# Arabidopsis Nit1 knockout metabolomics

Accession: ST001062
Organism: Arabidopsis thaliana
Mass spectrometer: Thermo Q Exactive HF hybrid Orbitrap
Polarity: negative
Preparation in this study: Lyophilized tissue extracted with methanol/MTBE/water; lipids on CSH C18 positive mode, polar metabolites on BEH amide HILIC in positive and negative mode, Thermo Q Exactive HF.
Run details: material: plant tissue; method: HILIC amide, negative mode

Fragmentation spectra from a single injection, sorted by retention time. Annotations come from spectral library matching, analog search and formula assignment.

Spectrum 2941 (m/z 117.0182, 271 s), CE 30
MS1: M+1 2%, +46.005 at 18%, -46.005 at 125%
above 50% of base peak: [73.028 [C3H5O2-]]
15-50%: [117.018 [precursor] 99.925]
4-15%: [99.008 [C4H3O3-]]
Assignment: The ion is C4H5O4-. (p = 1.00)

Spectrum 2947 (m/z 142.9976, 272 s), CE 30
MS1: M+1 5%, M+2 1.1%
above 50% of base peak: [142.998 [precursor]]
15-50%: [124.987 71.013 [C3H3O2-]]
4-15%: [140.982 112.987 [C4HO4-] 96.992 [C4HO3-] 87.007 [C3H3O3-] 53.002 [C3HO-]]
below 4%: [118.857 115.003 [C4H3O4-] 80.997 [C4HO2-] 77.970 77.883 68.997 [C3HO2-] 62.909 59.012 [C2H3O2-]]
Assignment: The ion is C5H3O5-. (p = 1.00)

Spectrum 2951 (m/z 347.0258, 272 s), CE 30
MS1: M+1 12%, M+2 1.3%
above 50% of base peak: [173.008 [C6H5O6-] 142.998 [C5H3O5-] 112.987 [C4HO4-]]
15-50%: [129.018 [C5H5O4-] 111.008 [C5H3O3-] 99.008 [C4H3O3-] 71.013 [C3H3O2-]]
4-15%: [175.024 [C6H7O6-] 145.013 [C5H5O5-] 115.002 [C4H3O4-] 85.028 [C4H5O2-] 83.013 [C4H3O2-] 73.028 [C3H5O2-] 57.033 [C3H5O-]]
Assignment: The ion is C12H11O12-. (p = 0.99)

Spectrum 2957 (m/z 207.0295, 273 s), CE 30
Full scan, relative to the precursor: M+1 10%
above 50% of base peak: [207.030 [precursor] 119.049 [C8H7O-]]
15-50%: [163.039 [C9H7O3-]]
Assignment: C10H7O5-; most likely C10H8O5 as [M-H]-. No structure assigned. (p = 0.99).
Possible structures for C10H8O5 [M-H]- (probability): 4-(2-carboxyethenyl)-2-hydroxybenzoic acid, O=C(O)C=Cc1ccc(C(=O)O)c(O)c1 (0.08) | 5-[(E)-2-carboxyethenyl]-2-hydroxybenzoic acid, O=C(O)C=Cc1ccc(O)c(C(=O)O)c1 (0.05) | 2-(4-hydroxy-3-oxo-1H-2-benzofuran-1-yl)acetic acid, O=C(O)CC1OC(=O)c2c(O)cccc21 (0.04) | none of these (0.83)

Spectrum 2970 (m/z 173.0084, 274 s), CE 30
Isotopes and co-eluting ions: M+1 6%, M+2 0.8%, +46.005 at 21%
above 50% of base peak: [142.998 [C5H3O5-] 112.987 [C4HO4-] 99.008 [C4H3O3-] 71.013 [C3H3O2-]]
15-50%: [173.008 [precursor]]
4-15%: [124.987 115.002 [C4H3O4-] 111.008 [C5H3O3-] 83.013 [C4H3O2-] 73.028 [C3H5O2-] 59.013 [C2H3O2- acetate or sugar cross-ring ion] 55.018 [C3H3O-]]
below 4%: [87.007 [C3H3O3-] 85.028 [C4H5O2-] 57.033 [C3H5O-]]
Assignment: [M-H]-, C6H6O6, C1(=O)OC(C(O)CO)C(=O)C1=O, Dehydroascorbic acid [level 2]

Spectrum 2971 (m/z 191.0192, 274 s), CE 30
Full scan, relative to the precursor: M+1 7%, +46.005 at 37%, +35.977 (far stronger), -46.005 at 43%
above 50% of base peak: [112.987 [C4HO4-]]
15-50%: [129.018 [C5H5O4-] 111.008 [C5H3O3-] 102.948 99.008 [C4H3O3-] 87.008 [C3H3O3-] 71.013 [C3H3O2-] 59.013 [C2H3O2-]]
4-15%: [191.019 [precursor] 147.029 [C5H7O5-] 146.937 142.998 [C5H3O5-] 101.023 [C4H5O3-] 85.028 [C4H5O2-] 83.013 [C4H3O2-] 73.028 [C3H5O2-] 57.033 [C3H5O-]]
below 4%: [115.003]
Assignment: The ion is C6H7O7-. (p = 1.00)

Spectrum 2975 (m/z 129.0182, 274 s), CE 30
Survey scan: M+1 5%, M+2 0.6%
above 50% of base peak: [67.018 [C4H3O-] 57.033 [C3H5O-]]
15-50%: [129.018 [precursor]]
4-15%: [85.028 [C4H5O2-]]
Assignment: The ion is C5H5O4-. (p = 1.00)

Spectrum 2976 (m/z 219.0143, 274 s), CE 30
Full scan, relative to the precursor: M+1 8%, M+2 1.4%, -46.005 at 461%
above 50% of base peak: [129.018 [C5H5O4-] 99.008 [C4H3O3-]]
15-50%: [112.987 [C4HO4-] 111.008 [C5H3O3-] 85.028 [C4H5O2-] 83.013 [C4H3O2-] 71.013 [C3H3O2-] 57.033 [C3H5O-]]
4-15%: [173.008 [C6H5O6-] 172.882 142.998 [C5H3O5-] 73.028 [C3H5O2-] 61.987]
below 4%: [115.002]
Assignment: The ion is C7H7O8-. (p = 0.99)

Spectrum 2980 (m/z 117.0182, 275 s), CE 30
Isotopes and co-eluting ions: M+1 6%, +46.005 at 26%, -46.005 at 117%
above 50% of base peak: [73.028 [C3H5O2-]]
15-50%: [117.018 [precursor] 99.925]
4-15%: [99.008 [C4H3O3-]]
Assignment: The ion is C4H5O4-. (p = 1.00)

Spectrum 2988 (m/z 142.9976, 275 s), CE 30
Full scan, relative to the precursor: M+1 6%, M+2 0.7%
above 50% of base peak: [142.998 [precursor]]
15-50%: [124.987 71.013 [C3H3O2-]]
4-15%: [140.982 112.987 [C4HO4-] 96.992 [C4HO3-] 53.002 [C3HO-]]
below 4%: [122.155 115.003 [C4H3O4-] 87.008 [C3H3O3-] 80.997 [C4HO2-] 59.012 [C2H3O2-]]
Assignment: The ion is C5H3O5-. (p = 1.00)

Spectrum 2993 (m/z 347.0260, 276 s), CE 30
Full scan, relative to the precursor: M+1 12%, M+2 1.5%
above 50% of base peak: [173.008 [C6H5O6-] 142.998 [C5H3O5-] 112.987 [C4HO4-]]
15-50%: [129.018 [C5H5O4-] 111.008 [C5H3O3-] 99.008 [C4H3O3-] 71.013 [C3H3O2-]]
4-15%: [145.014 [C5H5O5-] 85.028 [C4H5O2-] 83.013 [C4H3O2-] 57.033 [C3H5O-]]
below 4%: [175.024 138.031 115.002 73.028]
Assignment: The ion is C12H11O12-. (p = 0.99)

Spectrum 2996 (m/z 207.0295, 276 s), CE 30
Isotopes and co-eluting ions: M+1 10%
above 50% of base peak: [119.049 [C8H7O-]]
15-50%: [207.030 [precursor] 163.039 [C9H7O3-]]
Assignment: C10H7O5-; most likely C10H8O5 as [M-H]-. No structure assigned. (p = 0.98).
Possible structures for C10H8O5 [M-H]- (probability): 4-(2-carboxyethenyl)-2-hydroxybenzoic acid, O=C(O)C=Cc1ccc(C(=O)O)c(O)c1 (0.06) | 5-[(E)-2-carboxyethenyl]-2-hydroxybenzoic acid, O=C(O)C=Cc1ccc(O)c(C(=O)O)c1 (0.03) | 2-(4-hydroxy-3-oxo-1H-2-benzofuran-1-yl)acetic acid, O=C(O)CC1OC(=O)c2c(O)cccc21 (0.03) | none of these (0.88)

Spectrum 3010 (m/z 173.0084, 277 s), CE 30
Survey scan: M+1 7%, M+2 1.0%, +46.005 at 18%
above 50% of base peak: [142.998 [C5H3O5-] 112.987 [C4HO4-] 71.013 [C3H3O2-]]
15-50%: [173.008 [precursor] 124.987 99.008 [C4H3O3-]]
4-15%: [115.003 [C4H3O4-] 111.007 [C5H3O3-] 83.013 [C4H3O2-] 73.028 [C3H5O2-] 59.013 [C2H3O2- acetate or sugar cross-ring ion] 55.018 [C3H3O-]]
below 4%: [87.008 [C3H3O3-] 57.033 [C3H5O-]]
Assignment: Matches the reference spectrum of Dehydroascorbic acid. Formula C6H6O6, ion [M-H]-, structure O=C1OC(C(O)CO)C(=O)C1=O.

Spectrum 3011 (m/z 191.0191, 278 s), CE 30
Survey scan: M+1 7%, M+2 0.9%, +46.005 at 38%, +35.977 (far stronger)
above 50% of base peak: [112.987 [C4HO4-]]
15-50%: [129.018 [C5H5O4-] 111.008 [C5H3O3-] 102.948 99.008 [C4H3O3-] 87.008 [C3H3O3-] 71.013 [C3H3O2-] 59.013 [C2H3O2-]]
4-15%: [147.029 [C5H7O5-] 146.938 142.998 [C5H3O5-] 101.023 [C4H5O3-] 85.028 [C4H5O2-] 83.013 [C4H3O2-] 73.028 [C3H5O2-] 57.033 [C3H5O-]]
below 4%: [191.019 [precursor] 115.003 [C4H3O4-] 67.018 [C4H3O-]]
Assignment: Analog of Dehydroascorbic acid (O=C1OC(C(O)CO)C(=O)C1=O); mass difference +18.0106, +H2O. That gives C6H7O7-. Treat the relationship as a lead only.

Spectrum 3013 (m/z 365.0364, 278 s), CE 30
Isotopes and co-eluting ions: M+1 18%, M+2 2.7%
above 50% of base peak: [173.008 [C6H5O6-] 142.998 [C5H3O5-] 112.987 [C4HO4-] 99.008 [C4H3O3-]]
15-50%: [129.018 [C5H5O4-] 111.007 [C5H3O3-] 71.013 [C3H3O2-]]
4-15%: [87.008 [C3H3O3-] 85.028 [C4H5O2-] 83.012 [C4H3O2-] 57.033 [C3H5O-]]
below 4%: [108.952 101.023]
Assignment: The ion is C12H13O13-. Another ion of the same compound would help confirm this. (p = 0.97)

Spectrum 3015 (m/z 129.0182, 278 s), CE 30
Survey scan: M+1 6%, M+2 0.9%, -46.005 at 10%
above 50% of base peak: [67.018 [C4H3O-] 57.033 [C3H5O-]]
15-50%: [129.018 [precursor]]
4-15%: [85.028 [C4H5O2-] 55.018 [C3H3O-]]
Assignment: The ion is C5H5O4-. (p = 1.00)

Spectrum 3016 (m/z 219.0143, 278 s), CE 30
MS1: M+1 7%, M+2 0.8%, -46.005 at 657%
above 50% of base peak: [129.018 [C5H5O4-] 99.008 [C4H3O3-] 71.013 [C3H3O2-]]
15-50%: [112.987 [C4HO4-] 111.008 [C5H3O3-] 85.028 [C4H5O2-] 83.013 [C4H3O2-] 73.028 [C3H5O2-] 57.033 [C3H5O-]]
4-15%: [173.008 [C6H5O6-] 142.998 [C5H3O5-]]
below 4%: [67.018]
Assignment: The ion is C7H7O8-. (p = 0.99)

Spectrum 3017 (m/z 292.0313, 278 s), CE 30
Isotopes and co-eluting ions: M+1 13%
above 50% of base peak: [100.003 [C3H2NO3-] 72.992 [C2HO3-]]
Assignment: Formula only (level 4): C9H11NO10, [M-H]-.
